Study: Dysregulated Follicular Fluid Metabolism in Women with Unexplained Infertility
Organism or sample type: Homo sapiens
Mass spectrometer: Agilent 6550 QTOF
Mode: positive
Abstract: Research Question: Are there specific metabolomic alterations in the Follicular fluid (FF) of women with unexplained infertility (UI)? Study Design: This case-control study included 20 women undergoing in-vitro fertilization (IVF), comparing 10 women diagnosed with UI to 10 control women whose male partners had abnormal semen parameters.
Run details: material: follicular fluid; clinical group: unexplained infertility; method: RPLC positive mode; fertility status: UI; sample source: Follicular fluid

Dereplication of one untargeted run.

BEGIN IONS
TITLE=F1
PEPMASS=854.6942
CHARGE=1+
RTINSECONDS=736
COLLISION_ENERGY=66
104.106 48 C5H14NO+
109.102 11
123.116 28
124.999 155 C2H6O4P+
126.001 11
145.099 10
146.977 14
166.061 37
184.072 999 C5H15NO4P+
185.075 52
186.076 29
END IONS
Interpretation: ether phosphatidylcholine; PC O-42:3; C50H96NO7P; [M+H]+.

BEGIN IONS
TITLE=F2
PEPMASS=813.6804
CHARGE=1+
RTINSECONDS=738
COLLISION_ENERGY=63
124.999 232 C2H6O4P+
130.103 19
184.072 999 C5H15NO4P+
185.073 56
END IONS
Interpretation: [M+H]+ of SM 42:2;O2, C47H93N2O6P. Estimated probability 0.95.

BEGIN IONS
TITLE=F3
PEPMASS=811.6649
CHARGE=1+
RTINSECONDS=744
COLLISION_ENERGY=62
104.106 13
107.048 12
107.084 30
111.044 22
125.001 136
135.113 14
146.984 39
166.063 27
173.093 15
184.072 999 C5H15NO4P+
245.228 11
END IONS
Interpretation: Likely formula C47H91N2O6P ([M+H]+, ion C47H92N2O6P+). Estimated probability 0.94.

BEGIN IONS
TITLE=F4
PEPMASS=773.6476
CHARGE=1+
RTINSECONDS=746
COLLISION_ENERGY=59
110.052 20
111.040 11
121.063 13
123.115 43
124.999 236 C2H6O4P+
132.103 11
135.080 22
141.092 15
160.070 14
163.014 11
165.123 12
169.983 21
184.072 999 C5H15NO4P+
185.076 46
185.132 21
247.033 10
264.263 12
310.317 11
399.243 14
520.574 15
END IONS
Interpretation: SM 39:1;O2, C44H89N2O6P, [M+H]+; sphingomyelin by its class-specific fragments.

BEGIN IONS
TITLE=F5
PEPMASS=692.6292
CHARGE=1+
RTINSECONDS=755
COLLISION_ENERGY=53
102.090 225 C5H12NO+
109.099 987
117.069 202 C9H9+
123.114 582
147.113 859
149.131 469 C11H17+
161.129 999
175.149 322
185.074 489
189.157 221
231.134 422
287.307 309
290.088 351
307.075 419
322.196 400
325.241 250
367.340 251
369.347 602
416.233 237
461.225 225
522.587 261
528.311 386
END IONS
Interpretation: Formula only (level 4): ion C47H82NO2+; adduct uncertain.

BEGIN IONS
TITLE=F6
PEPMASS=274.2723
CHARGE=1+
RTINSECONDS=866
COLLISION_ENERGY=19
102.091 55
106.062 18
106.085 354
133.100 21
143.000 32
149.057 21
155.085 26
155.103 24
171.042 23
178.943 25
180.137 17
186.100 21
197.143 32
200.062 19
212.232 16
216.141 17
217.192 32
230.245 33
240.147 23
241.119 42
256.262 131 C16H34NO+ (H2O lost)
274.272 999 C16H36NO2+ (precursor)
END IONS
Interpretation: The ion is C16H36NO2+. Estimated probability 0.96.

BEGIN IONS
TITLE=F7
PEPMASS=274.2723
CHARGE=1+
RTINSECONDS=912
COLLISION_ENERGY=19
102.090 99 C5H12NO+ (C11H24O lost)
106.085 171 C4H12NO2+ (C12H24 lost)
121.062 25
122.096 31
131.083 31
135.047 18
135.117 20 C10H15+ (C6H21NO2 lost)
151.147 16
152.108 18
177.126 18
184.085 20
189.147 27
190.121 24
196.058 18
203.079 18
231.006 18
242.088 22
243.107 18
256.261 165 C16H34NO+ (H2O lost)
257.263 25
258.158 22
274.272 999 C16H36NO2+ (precursor)
END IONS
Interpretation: The ion is C16H36NO2+. Estimated probability 0.91.
Possible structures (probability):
- 0.26 Palmitic acid, CCCCCCCCCCCCCCCC(=O)O as [M+NH4]+
- 0.13 Lauryldiethanolamine, CCCCCCCCCCCCN(CCO)CCO as [M+H]+
- 0.05 Methyl pentadecanoate, CCCCCCCCCCCCCCC(=O)OC as [M+NH4]+
- 0.56 none of these

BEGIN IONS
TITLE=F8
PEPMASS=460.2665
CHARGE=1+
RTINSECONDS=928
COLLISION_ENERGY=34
102.055 45 C4H8NO2+
105.068 81
107.085 257 C8H11+
111.045 40
111.078 52
117.054 38
119.085 999 C9H11+
120.088 355
129.053 70 C6H9O3+
135.081 309
151.083 32
159.062 53
163.110 33
165.086 50
184.109 44
203.065 37
258.063 33
277.093 39
302.987 51
427.224 45
458.268 44
458.350 41
END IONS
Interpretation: The ion is C26H38NO6+. Estimated probability 0.92.

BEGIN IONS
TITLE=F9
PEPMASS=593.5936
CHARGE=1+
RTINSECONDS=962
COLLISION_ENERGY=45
106.062 19
107.087 17
119.086 42 C9H11+
121.101 25
147.116 18
155.051 16
173.131 21
197.199 39
198.182 17
219.106 24
256.092 20
258.146 14
270.090 21
281.124 21
292.299 18
309.324 69 C20H41N2+
310.308 999 C20H40NO+
311.312 79
324.306 13
348.830 14
514.205 13
575.182 13
END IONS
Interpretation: Likely formula C38H76N2O2 ([M+H]+, ion C38H77N2O2+). Estimated probability 0.96.
Possible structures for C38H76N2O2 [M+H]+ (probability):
- 0.57 CCCCCCCCCCCCCCCCCC(=O)NCCNC(=O)CCCCCCCCCCCCCCCCC
- 0.04 N-(2-aminoethyl)-N-octadecanoyloctadecanamide, CCCCCCCCCCCCCCCCCC(=O)N(CCN)C(=O)CCCCCCCCCCCCCCCCC
- 0.39 none of these

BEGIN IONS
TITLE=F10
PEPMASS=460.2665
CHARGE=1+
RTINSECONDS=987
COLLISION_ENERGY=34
103.036 32
107.085 260 C8H11+
111.043 48 C6H7O2+
113.071 28
115.073 86
119.085 999 C9H11+
120.088 274
123.114 67
133.064 84 C9H9O+
135.079 330 C9H11O+
135.121 32
136.082 40
174.062 39
213.085 45
215.920 34
244.864 58
279.079 35
281.101 27
309.214 29
317.158 39
325.116 30
458.351 68
END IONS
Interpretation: The ion is C26H38NO6+. Estimated probability 0.95.

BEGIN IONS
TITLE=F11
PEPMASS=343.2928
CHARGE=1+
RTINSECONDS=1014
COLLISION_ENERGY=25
102.090 12
106.084 18
109.100 47 C8H13+
114.091 11
123.119 11
140.069 13
147.116 11
163.076 13
170.848 11
183.172 44
191.082 14
196.856 10
200.128 19
240.230 999 C15H30NO+ (C4H9NO2 lost)
241.233 82
292.169 13
END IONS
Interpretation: The ion is C19H39N2O3+. Estimated probability 1.00.

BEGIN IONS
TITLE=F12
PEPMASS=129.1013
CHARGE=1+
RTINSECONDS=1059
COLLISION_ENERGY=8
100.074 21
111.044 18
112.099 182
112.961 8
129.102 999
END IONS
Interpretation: The ion is C6H13N2O+. Estimated probability 0.98.
